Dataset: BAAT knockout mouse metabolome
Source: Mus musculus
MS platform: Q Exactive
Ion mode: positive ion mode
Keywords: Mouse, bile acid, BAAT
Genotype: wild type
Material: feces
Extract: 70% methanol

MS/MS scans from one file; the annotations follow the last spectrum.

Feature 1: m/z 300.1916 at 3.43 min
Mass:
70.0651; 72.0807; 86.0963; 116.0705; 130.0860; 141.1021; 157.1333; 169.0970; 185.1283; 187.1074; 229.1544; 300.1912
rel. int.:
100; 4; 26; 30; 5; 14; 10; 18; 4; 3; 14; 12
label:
C4H8N+; C4H10N+; C5H12N+; C5H10NO2+; -; C7H13N2O+; -; C8H13N2O2+; -; C8H15N2O3+; C11H21N2O3+; C14H26N3O4+ (precursor)
Feature 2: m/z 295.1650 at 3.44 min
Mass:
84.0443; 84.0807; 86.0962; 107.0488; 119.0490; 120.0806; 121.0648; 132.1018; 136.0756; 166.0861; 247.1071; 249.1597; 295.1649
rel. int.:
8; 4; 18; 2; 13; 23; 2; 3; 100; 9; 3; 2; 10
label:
C4H6NO+; C5H10N+; C5H12N+; -; C8H7O+; C8H10N+; C8H9O+; C6H14NO2+; C8H10NO+; C9H12NO2+; -; C14H21N2O2+; C15H23N2O4+ (precursor)
Feature 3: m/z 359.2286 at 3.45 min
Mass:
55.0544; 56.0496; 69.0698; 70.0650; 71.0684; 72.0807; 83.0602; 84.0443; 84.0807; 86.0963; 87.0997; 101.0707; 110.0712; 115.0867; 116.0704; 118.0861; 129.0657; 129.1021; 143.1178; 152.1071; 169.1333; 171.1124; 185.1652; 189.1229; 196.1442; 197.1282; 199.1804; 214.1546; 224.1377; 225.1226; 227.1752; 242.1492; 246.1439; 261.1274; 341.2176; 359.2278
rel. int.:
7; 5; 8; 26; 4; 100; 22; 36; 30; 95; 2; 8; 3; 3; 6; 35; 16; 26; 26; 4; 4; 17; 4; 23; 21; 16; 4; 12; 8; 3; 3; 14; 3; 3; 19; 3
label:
C4H7+; C3H6N+; C5H9+; C4H8N+; -; C4H10N+; C4H7N2+; C4H6NO+; C5H10N+; C5H12N+; -; C4H9N2O+; -; -; C5H10NO2+; C5H12NO2+; C5H9N2O2+; C6H13N2O+; C7H15N2O+; -; -; C8H15N2O2+; -; C8H17N2O3+; C10H18N3O+; C10H17N2O2+; -; C10H20N3O2+; -; -; -; C11H20N3O3+; -; -; C16H29N4O4+; C16H31N4O5+ (precursor)
Feature 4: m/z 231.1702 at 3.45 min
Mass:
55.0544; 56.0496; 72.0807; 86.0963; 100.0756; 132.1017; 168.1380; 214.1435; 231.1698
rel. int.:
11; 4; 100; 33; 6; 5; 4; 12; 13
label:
C4H7+; -; C4H10N+; C5H12N+; C5H10NO+; C6H14NO2+; -; C11H20NO3+; C11H23N2O3+ (precursor)
Feature 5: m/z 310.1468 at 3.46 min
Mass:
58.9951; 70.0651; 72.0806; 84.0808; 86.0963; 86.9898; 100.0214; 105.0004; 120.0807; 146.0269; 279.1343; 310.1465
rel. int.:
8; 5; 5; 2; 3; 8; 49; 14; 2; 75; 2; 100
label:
C2H3S+; C4H8N+; C4H10N+; -; -; C3H3OS+; C4H6NS+; C3H5O2S+; -; C5H8NO2S+; -; C16H24NO3S+ (precursor)
Feature 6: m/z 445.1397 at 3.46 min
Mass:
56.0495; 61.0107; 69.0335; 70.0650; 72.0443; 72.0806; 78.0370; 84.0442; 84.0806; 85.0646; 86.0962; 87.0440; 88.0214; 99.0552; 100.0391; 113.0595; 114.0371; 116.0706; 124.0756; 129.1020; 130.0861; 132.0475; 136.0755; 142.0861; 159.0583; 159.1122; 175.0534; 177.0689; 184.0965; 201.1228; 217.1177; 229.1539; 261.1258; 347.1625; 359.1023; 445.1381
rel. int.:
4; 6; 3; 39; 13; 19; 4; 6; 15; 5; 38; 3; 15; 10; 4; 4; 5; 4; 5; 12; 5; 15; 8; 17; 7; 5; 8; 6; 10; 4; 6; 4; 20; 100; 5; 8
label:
-; C2H5S+; -; C4H8N+; C3H6NO+; C4H10N+; -; C4H6NO+; C5H10N+; C5H9O+; C5H12N+; -; C3H6NS+; C4H7N2O+; -; -; C5H8NS+; -; C7H10NO+; C6H13N2O+; C6H12NO2+; C5H10NOS+; C8H10NO+; C7H12NO2+; C6H11N2OS+; C7H15N2O2+; -; -; C9H14NO3+; -; -; -; C11H21N2O3S+; C15H27N2O5S+; C11H24N2O7PS+; C15H30N2O9PS+ (precursor)
Feature 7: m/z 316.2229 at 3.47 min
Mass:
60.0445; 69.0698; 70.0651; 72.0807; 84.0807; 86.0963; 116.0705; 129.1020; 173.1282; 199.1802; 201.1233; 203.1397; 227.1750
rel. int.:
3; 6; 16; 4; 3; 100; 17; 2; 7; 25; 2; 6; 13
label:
-; C5H9+; C4H8N+; -; -; C5H12N+; C5H10NO2+; -; C8H17N2O2+; C11H23N2O+; -; C9H19N2O3+; C12H23N2O2+
Feature 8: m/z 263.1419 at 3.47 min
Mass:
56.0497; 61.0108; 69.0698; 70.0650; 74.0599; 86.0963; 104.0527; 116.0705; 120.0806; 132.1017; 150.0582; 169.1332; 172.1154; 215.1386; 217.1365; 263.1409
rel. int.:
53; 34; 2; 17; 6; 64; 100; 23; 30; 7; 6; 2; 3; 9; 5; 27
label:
C3H6N+; C2H5S+; -; C4H8N+; C3H8NO+; C5H12N+; C4H10NS+; C5H10NO2+; C8H10N+; C6H14NO2+; C5H12NO2S+; -; -; C10H19N2O3+; C10H21N2OS+; C11H23N2O3S+ (precursor)
Feature 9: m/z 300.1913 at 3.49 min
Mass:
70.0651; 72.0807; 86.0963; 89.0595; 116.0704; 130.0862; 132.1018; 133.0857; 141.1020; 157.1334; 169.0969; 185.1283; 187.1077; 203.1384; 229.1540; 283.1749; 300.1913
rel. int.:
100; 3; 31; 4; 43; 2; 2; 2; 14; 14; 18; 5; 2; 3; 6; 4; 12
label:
C4H8N+; -; C5H12N+; -; C5H10NO2+; -; -; -; C7H13N2O+; C8H17N2O+; C8H13N2O2+; C9H17N2O2+; -; -; C11H21N2O3+; -; C14H26N3O4+ (precursor)
Feature 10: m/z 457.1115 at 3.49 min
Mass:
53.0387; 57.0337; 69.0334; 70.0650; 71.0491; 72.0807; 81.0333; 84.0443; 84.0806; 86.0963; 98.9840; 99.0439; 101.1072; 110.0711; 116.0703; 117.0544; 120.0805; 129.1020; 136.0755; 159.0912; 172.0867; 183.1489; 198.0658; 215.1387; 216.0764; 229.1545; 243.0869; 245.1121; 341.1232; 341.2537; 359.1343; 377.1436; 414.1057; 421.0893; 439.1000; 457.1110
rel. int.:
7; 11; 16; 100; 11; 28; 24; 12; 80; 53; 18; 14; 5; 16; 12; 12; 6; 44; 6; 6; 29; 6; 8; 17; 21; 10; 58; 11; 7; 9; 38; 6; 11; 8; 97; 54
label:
C4H5+; C3H5O+; C4H5O+; C4H8N+; C4H7O+; C4H10N+; C5H5O+; -; C5H10N+; -; H4O4P+; C5H7O2+; -; -; C5H10NO2+; C5H9O3+; -; -; -; -; C10H10N3+; -; -; -; C11H10N3O2+; -; -; -; -; -; C17H19N4O5+; C17H21N4O6+; C16H21N3O8P+; C17H18N4O7P+; C17H20N4O8P+; C17H22N4O9P+ (precursor)
Feature 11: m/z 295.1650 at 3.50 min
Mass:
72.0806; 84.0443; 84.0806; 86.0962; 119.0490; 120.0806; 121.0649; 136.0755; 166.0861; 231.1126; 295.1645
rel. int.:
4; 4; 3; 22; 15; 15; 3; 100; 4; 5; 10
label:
C4H10N+; C4H6NO+; C5H10N+; C5H12N+; C8H7O+; C8H10N+; C8H9O+; C8H10NO+; C9H12NO2+; -; C15H23N2O4+ (precursor)
Feature 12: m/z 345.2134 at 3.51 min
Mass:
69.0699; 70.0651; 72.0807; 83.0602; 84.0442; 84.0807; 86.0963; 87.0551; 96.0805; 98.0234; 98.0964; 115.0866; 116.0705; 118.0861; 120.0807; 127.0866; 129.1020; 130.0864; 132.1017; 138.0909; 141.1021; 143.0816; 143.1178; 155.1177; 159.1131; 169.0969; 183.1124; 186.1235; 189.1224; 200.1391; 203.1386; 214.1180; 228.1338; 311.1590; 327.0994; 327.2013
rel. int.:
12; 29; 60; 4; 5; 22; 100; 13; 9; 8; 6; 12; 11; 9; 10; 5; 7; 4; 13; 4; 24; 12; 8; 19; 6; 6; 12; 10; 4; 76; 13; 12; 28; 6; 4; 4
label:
C5H9+; C4H8N+; C4H10N+; -; C4H6NO+; C5H10N+; C5H12N+; C3H7N2O+; C6H10N+; C4H4NO2+; C6H12N+; C5H11N2O+; C5H10NO2+; C5H12NO2+; C8H10N+; C6H11N2O+; C6H13N2O+; -; C6H14NO2+; -; C7H13N2O+; C6H11N2O2+; C7H15N2O+; C8H15N2O+; C7H15N2O2+; C8H13N2O2+; C9H15N2O2+; C8H16N3O2+; -; C9H18N3O2+; C9H19N2O3+; C9H16N3O3+; C10H18N3O3+; -; -; C15H27N4O4+
Feature 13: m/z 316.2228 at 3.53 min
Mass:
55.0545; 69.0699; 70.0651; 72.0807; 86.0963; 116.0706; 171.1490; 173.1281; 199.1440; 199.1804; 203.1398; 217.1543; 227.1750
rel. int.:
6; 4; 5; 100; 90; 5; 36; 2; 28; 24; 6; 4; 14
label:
C4H7+; C5H9+; C4H8N+; C4H10N+; C5H12N+; C5H10NO2+; C9H19N2O+; -; C10H19N2O2+; C11H23N2O+; -; C10H21N2O3+; C12H23N2O2+
Feature 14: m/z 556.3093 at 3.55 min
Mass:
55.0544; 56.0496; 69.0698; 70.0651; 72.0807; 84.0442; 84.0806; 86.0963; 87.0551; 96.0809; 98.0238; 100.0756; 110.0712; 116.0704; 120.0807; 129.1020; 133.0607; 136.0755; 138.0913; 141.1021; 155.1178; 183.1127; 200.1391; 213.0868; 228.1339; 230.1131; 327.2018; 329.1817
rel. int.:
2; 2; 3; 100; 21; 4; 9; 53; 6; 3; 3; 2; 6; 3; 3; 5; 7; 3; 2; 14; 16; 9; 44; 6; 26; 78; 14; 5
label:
-; -; -; C4H8N+; C4H10N+; -; C5H10N+; C5H12N+; C3H7N2O+; -; -; -; C5H8N3+; -; -; C6H13N2O+; C4H9N2O3+; -; -; C7H13N2O+; C8H15N2O+; C9H15N2O2+; C9H18N3O2+; C9H13N2O4+; C10H18N3O3+; C9H16N3O4+; -; C14H25N4O5+
Feature 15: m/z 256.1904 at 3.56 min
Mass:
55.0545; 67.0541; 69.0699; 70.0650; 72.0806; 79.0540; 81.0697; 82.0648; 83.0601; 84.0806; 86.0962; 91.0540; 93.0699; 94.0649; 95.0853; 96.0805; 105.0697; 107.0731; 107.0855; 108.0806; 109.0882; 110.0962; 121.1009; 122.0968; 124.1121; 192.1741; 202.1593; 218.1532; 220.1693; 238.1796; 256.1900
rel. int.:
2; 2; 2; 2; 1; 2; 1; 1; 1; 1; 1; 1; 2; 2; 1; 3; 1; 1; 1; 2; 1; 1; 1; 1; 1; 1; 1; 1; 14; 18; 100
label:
C4H7+; C5H7+; C5H9+; C4H8N+; C4H10N+; C6H7+; C6H9+; C5H8N+; -; -; -; C7H7+; C7H9+; C6H8N+; C7H11+; C6H10N+; C8H9+; -; C8H11+; C7H10N+; -; C7H12N+; -; C8H12N+; C8H14N+; -; -; -; C14H22NO+; C14H24NO2+; C14H26NO3+ (precursor)
Feature 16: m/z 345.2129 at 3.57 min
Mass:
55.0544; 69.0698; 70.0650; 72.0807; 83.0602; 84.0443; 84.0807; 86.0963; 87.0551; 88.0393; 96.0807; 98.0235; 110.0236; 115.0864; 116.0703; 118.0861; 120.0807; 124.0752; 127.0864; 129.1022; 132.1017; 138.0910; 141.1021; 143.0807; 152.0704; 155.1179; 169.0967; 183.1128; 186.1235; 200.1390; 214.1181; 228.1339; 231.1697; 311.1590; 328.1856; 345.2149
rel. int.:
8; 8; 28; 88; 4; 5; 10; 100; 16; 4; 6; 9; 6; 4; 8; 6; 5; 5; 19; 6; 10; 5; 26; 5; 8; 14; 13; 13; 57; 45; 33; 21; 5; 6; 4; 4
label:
C4H7+; C5H9+; C4H8N+; C4H10N+; -; C4H6NO+; C5H10N+; C5H12N+; C3H7N2O+; -; C6H10N+; C4H4NO2+; C5H4NO2+; C5H11N2O+; C5H10NO2+; C5H12NO2+; C8H10N+; C7H10NO+; C6H11N2O+; C6H13N2O+; C6H14NO2+; C8H12NO+; C7H13N2O+; C6H11N2O2+; C8H10NO2+; C8H15N2O+; C8H13N2O2+; C9H15N2O2+; C8H16N3O2+; C9H18N3O2+; C9H16N3O3+; C10H18N3O3+; C11H23N2O3+; -; -; C15H29N4O5+ (precursor)
Feature 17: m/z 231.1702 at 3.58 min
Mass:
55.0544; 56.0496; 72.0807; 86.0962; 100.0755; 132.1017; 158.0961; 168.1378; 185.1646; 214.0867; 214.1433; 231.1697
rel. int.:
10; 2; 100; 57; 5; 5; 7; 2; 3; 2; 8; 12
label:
C4H7+; -; C4H10N+; C5H12N+; C5H10NO+; C6H14NO2+; -; -; -; -; C11H20NO3+; C11H23N2O3+ (precursor)
Feature 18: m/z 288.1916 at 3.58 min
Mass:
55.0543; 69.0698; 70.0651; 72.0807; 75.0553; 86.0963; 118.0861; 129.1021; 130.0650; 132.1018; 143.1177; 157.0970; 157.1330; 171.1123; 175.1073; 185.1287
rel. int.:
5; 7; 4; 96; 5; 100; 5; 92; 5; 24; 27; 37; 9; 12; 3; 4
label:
C4H7+; C5H9+; -; C4H10N+; C2H7N2O+; C5H12N+; C5H12NO2+; C6H13N2O+; C9H8N+; C6H14NO2+; C7H15N2O+; C7H13N2O2+; C8H17N2O+; C8H15N2O2+; -; C9H17N2O2+

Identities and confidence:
1 (300.1916): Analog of diprotin A (CCC(C)C(N)C(=O)N1CCCC1C(=O)NC(C(=O)O)C(C)CC); mass difference -42.0470, -C3H6. So [M+H]+ of C14H25N3O4. The link is tentative.
2 (295.1650): H-Tyr-Leu-OH, C15H22N2O4, [M+H]+, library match (level 2). SMILES CC(C)CC(NC(=O)C(N)Cc1ccc(O)cc1)C(=O)O A positional isomer or stereoisomer could give the same spectrum.
3 (359.2286): Likely formula C16H30N4O5 ([M+H]+, ion C16H31N4O5+).
Possible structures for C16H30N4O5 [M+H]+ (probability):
  Gln-Leu-Val, CC(C)CC(NC(=O)C(N)CCC(N)=O)C(=O)NC(C(=O)O)C(C)C: 0.12
  Gln-Ile-Val, CCC(C)C(NC(=O)C(N)CCC(N)=O)C(=O)NC(C(=O)O)C(C)C: 0.08
  not listed: 0.80
4 (231.1702): Likely formula C11H22N2O3 ([M+H]+, ion C11H23N2O3+). Class: Carboxylic acids and derivatives.
Possible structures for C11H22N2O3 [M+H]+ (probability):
  Valylleucine, CC(C)CC(NC(=O)C(N)C(C)C)C(=O)O: 0.15
  ValylIsoleucine, CCC(C)C(NC(=O)C(N)C(C)C)C(=O)O: 0.09
  not listed: 0.76
5 (310.1468): Formula only (level 4): C16H23NO3S, [M+H]+.
6 (445.1397): Likely formula C15H29N2O9PS ([M+H]+, ion C15H30N2O9PS+).
7 (316.2229): Likely formula C15H29N3O4 ([M+H]+, ion C15H30N3O4+).
8 (263.1419): Likely formula C11H22N2O3S ([M+H]+, ion C11H23N2O3S+).
Possible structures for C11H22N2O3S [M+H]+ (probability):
  methionylisoleucine, CCC(C)C(NC(=O)C(N)CCSC)C(=O)O: 0.30
  Met-Leu, CSCCC(N)C(=O)NC(CC(C)C)C(=O)O: 0.17
  not listed: 0.53
9 (300.1913): Likely formula C14H25N3O4 ([M+H]+, ion C14H26N3O4+).
Possible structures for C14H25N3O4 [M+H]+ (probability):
  Ala-Ile-Pro, CCC(C)C(NC(=O)C(C)N)C(=O)N1CCCC1C(=O)O: 0.21
  Ala-Leu-Pro, CC(C)CC(NC(=O)C(C)N)C(=O)N1CCCC1C(=O)O: 0.07
  not listed: 0.72
10 (457.1115): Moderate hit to flavin mononucleotide, Cc1cc2nc3c(=O)[nH]c(=O)nc-3n(CC(O)C(O)C(O)COP(=O)(O)O)c2cc1C; C17H21N4O9P as [M+H]+. The formula is firmer than the structure.
11 (295.1650): C15H22N2O4, seen as [M+H]+. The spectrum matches H-Tyr-Leu-OH, CC(C)CC(NC(=O)C(N)Cc1ccc(O)cc1)C(=O)O (MSI level 2). No standard was run, so an isomer is possible.
12 (345.2134): Likely formula C15H28N4O5 ([M+H]+, ion C15H29N4O5+).
Possible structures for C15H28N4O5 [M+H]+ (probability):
  Asn-Val-Ile, CCC(C)C(NC(=O)C(NC(=O)C(N)CC(N)=O)C(C)C)C(=O)O: 0.11
  Asn-Val-Leu, CC(C)CC(NC(=O)C(NC(=O)C(N)CC(N)=O)C(C)C)C(=O)O: 0.05
  not listed: 0.84
13 (316.2228): Likely formula C15H29N3O4 ([M+H]+, ion C15H30N3O4+). Class: Polypeptides.
14 (556.3093): Likely formula C24H41N7O8 ([M+H]+, ion C24H42N7O8+).
Possible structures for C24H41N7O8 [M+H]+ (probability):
  CCC(C)C(NC(=O)C(N)CC(N)=O)C(=O)NC(C(=O)N1CCCC1C(=O)NC(CC(N)=O)C(=O)O)C(C)C (in silico): 0.12
  CC(C)CC(NC(=O)C(N)CC(N)=O)C(=O)NC(C(=O)N1CCCC1C(=O)NC(CC(N)=O)C(=O)O)C(C)C (in silico): 0.03
  not listed: 0.85
15 (256.1904): Composition C14H26NO3+; not identified further.
16 (345.2129): Likely formula C15H28N4O5 ([M+H]+, ion C15H29N4O5+).
Possible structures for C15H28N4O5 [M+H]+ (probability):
  Asn-Val-Ile, CCC(C)C(NC(=O)C(NC(=O)C(N)CC(N)=O)C(C)C)C(=O)O: 0.11
  Asn-Val-Leu, CC(C)CC(NC(=O)C(NC(=O)C(N)CC(N)=O)C(C)C)C(=O)O: 0.05
  not listed: 0.84
17 (231.1702): Composition C11H23N2O3+; not identified further.
18 (288.1916): Likely formula C13H25N3O4 ([M+H]+, ion C13H26N3O4+).
Possible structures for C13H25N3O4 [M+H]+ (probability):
  Gly-Val-Leu, CC(C)CC(NC(=O)C(NC(=O)CN)C(C)C)C(=O)O: 0.32
  Gly-Val-Ile, CCC(C)C(NC(=O)C(NC(=O)CN)C(C)C)C(=O)O: 0.07
  not listed: 0.61
